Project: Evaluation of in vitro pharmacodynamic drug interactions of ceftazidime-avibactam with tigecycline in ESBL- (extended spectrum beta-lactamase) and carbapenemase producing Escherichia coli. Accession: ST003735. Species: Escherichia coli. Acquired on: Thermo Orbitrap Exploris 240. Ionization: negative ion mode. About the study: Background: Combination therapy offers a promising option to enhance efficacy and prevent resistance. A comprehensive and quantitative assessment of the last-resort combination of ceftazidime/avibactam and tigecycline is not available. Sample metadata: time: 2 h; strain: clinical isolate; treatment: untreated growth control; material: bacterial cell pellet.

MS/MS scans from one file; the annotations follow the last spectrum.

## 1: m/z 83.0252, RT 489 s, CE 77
40.0067[6]; 41.0145[39]; 68.0017[6] (C2N2O-•); 83.0252[100] (C3H3N2O- (precursor))
## 2: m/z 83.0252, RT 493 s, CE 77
40.0068[7]; 41.0146[37]; 52.9450[3]; 68.0019[5] (C2N2O-•); 83.0253[100] (C3H3N2O- (precursor))
## 3: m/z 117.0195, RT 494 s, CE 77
53.9351[7]; 73.0297[100] (C3H5O2- (CO2 lost)); 99.0095[10] (C4H3O3- (H2O lost)); 117.0196[22] (C4H5O4- (precursor))
## 4: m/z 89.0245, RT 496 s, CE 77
41.0033[5] (C2HO- (CH4O2 lost)); 43.0190[40] (C2H3O- (CH2O2 lost)); 62.0916[3]; 89.0246[100] (C3H5O3- (precursor))
## 5: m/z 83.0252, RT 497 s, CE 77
40.0067[3]; 41.0146[33]; 65.0027[3]; 68.0019[7] (C2N2O-•); 83.0253[100] (C3H3N2O- (precursor))
## 6: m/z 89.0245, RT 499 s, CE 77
41.0033[8] (C2HO- (CH4O2 lost)); 42.9294[4]; 43.0190[50] (C2H3O- (CH2O2 lost)); 89.0246[100] (C3H5O3- (precursor))
## 7: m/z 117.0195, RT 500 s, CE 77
59.0140[10] (C2H3O2- (C2H2O2 lost)); 73.0296[100] (C3H5O2- (CO2 lost)); 99.0088[9] (C4H3O3- (H2O lost)); 117.0196[31] (C4H5O4- (precursor))
## 8: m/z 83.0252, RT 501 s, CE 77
40.0067[9]; 41.0146[41]; 68.0016[7] (C2N2O-•); 83.0253[100] (C3H3N2O- (precursor))
## 9: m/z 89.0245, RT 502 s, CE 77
41.0033[9] (C2HO- (CH4O2 lost)); 43.0190[47] (C2H3O- (CH2O2 lost)); 59.0140[5] (C2H3O2- (CH2O lost)); 89.0246[100] (C3H5O3- (precursor))
## 10: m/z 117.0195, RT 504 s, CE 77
52.9947[11]; 73.0296[100] (C3H5O2- (CO2 lost)); 73.8800[10]; 99.9260[13]; 117.0200[24] (C4H5O4- (precursor))
## 11: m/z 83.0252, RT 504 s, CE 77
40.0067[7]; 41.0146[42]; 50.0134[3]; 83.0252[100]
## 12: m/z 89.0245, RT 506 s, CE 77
41.0032[8] (C2HO- (CH4O2 lost)); 42.0698[4]; 43.0190[43] (C2H3O- (CH2O2 lost)); 69.9588[4]; 89.0245[100] (C3H5O3- (precursor))
## 13: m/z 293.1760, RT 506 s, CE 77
94.9261[9]; 113.0669[9]; 220.1465[56] (C14H20O2-•); 221.1551[100] (C14H21O2- (C3H4O2 lost)); 236.1059[44] (C13H16O4-•)
## 14: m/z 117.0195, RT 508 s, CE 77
45.0468[12]; 59.0144[13] (C2H3O2- (C2H2O2 lost)); 71.0505[30]; 73.0246[19]; 73.0295[100] (C3H5O2- (CO2 lost)); 99.9264[14]; 100.9024[13]; 117.0196[41] (C4H5O4- (precursor))
## 15: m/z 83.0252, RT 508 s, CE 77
40.0069[10]; 41.0146[45]; 68.0019[9] (C2N2O-•); 83.0252[100] (C3H3N2O- (precursor))
## 16: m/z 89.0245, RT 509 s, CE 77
41.0033[5] (C2HO- (CH4O2 lost)); 43.0190[41] (C2H3O- (CH2O2 lost)); 59.0139[5] (C2H3O2- (CH2O lost)); 77.9907[4]; 89.0246[100] (C3H5O3- (precursor))
## 17: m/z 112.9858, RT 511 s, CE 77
41.9986[10]; 62.9738[7]; 68.9959[100] (CF3- (CO2 lost)); 112.9853[10] (C2F3O2- (precursor))
## 18: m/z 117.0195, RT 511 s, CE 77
42.0260[16]; 44.9332[13]; 71.0501[13]; 73.0297[100] (C3H5O2- (CO2 lost)); 99.0086[13] (C4H3O3- (H2O lost)); 117.0195[42] (C4H5O4- (precursor))
## 19: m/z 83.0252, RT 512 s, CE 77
40.0068[4]; 41.0146[31]; 68.0018[5] (C2N2O-•); 76.8719[3]; 83.0253[100] (C3H3N2O- (precursor))
## 20: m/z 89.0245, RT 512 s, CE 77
41.0034[8] (C2HO- (CH4O2 lost)); 43.0190[38] (C2H3O- (CH2O2 lost)); 75.0395[3]; 89.0246[100] (C3H5O3- (precursor))

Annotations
1 (83.0252): C3H3N2O-; most likely C3H4N2O as [M-H]-. No structure assigned. Estimated probability 0.99.
Candidates for C3H4N2O [M-H]-, with the chance of each: N-cyanoacetamide, CC(=O)NC#N, p=0.43; something else, p=0.57
2 (83.0252): C3H3N2O-; most likely C3H4N2O as [M-H]-. No structure assigned.
Candidates for C3H4N2O [M-H]-, with the chance of each: N-cyanoacetamide, CC(=O)NC#N, p=0.43; something else, p=0.57
3 (117.0195): C4H5O4-; most likely C4H6O4 as [M-H]-. No structure assigned. Estimated probability 0.91.
Candidates for C4H6O4 [M-H]-, with the chance of each: Succinic acid, O=C(O)CCC(=O)O, p=0.41; Methylmalonic acid, CC(C(=O)O)C(=O)O, p=0.05; CC(O)C(=O)C(=O)O, p=0.05; something else, p=0.49
4 (89.0245): Ion formula C3H5O3-; adduct and structure open.
5 (83.0252): C3H3N2O-; most likely C3H4N2O as [M-H]-. No structure assigned.
Candidates for C3H4N2O [M-H]-, with the chance of each: N-cyanoacetamide, CC(=O)NC#N, p=0.43; something else, p=0.57
6 (89.0245): Ion formula C3H5O3-; adduct and structure open. Estimated probability 1.00.
7 (117.0195): Ion formula C4H5O4-; adduct and structure open.
8 (83.0252): C3H3N2O-; most likely C3H4N2O as [M-H]-. No structure assigned. Estimated probability 0.99.
Candidates for C3H4N2O [M-H]-, with the chance of each: N-cyanoacetamide, CC(=O)NC#N, p=0.43; something else, p=0.57
9 (89.0245): Ion formula C3H5O3-; adduct and structure open. Estimated probability 1.00.
10 (117.0195): Ion formula C4H5O4-; adduct and structure open. Estimated probability 1.00.
11 (83.0252): Ion formula C3H3N2O-; adduct and structure open. Estimated probability 1.00.
Candidates for C3H4N2O [M-H]-, with the chance of each: 1,3-Dihydroimidazol-2-one, O=c1[nH]cc[nH]1, p=0.28; Cyanoacetamide, N#CCC(N)=O, p=0.04; 4H-1,3-oxazol-5-imine, N=C1CN=CO1, p=0.03; something else, p=0.65
12 (89.0245): Ion formula C3H5O3-; adduct and structure open.
13 (293.1760): Ion formula C17H25O4-; adduct and structure open. Estimated probability 1.00.
14 (117.0195): Ion formula C4H5O4-; adduct and structure open. Estimated probability 1.00.
15 (83.0252): C3H3N2O-; most likely C3H4N2O as [M-H]-. No structure assigned. Estimated probability 0.99.
Candidates for C3H4N2O [M-H]-, with the chance of each: N-cyanoacetamide, CC(=O)NC#N, p=0.43; something else, p=0.57
16 (89.0245): Ion formula C3H5O3-; adduct and structure open. Estimated probability 1.00.
17 (112.9858): C2F3O2-; most likely C2HF3O2 as [M-H]-. No structure assigned. Likely class: Carboxylic acids and derivatives. Estimated probability 0.93.
Candidates for C2HF3O2 [M-H]-, with the chance of each: Trifluoroacetic acid, O=C(O)C(F)(F)F, p=0.49; 2,2-difluoro-2-hydroxyacetyl fluoride, O=C(F)C(O)(F)F, p=0.10; difluoromethyl carbonofluoridate, O=C(F)OC(F)F, p=0.05; something else, p=0.36
18 (117.0195): Ion formula C4H5O4-; adduct and structure open.
19 (83.0252): C3H3N2O-; most likely C3H4N2O as [M-H]-. No structure assigned.
Candidates for C3H4N2O [M-H]-, with the chance of each: N-cyanoacetamide, CC(=O)NC#N, p=0.43; something else, p=0.57
20 (89.0245): Ion formula C3H5O3-; adduct and structure open.
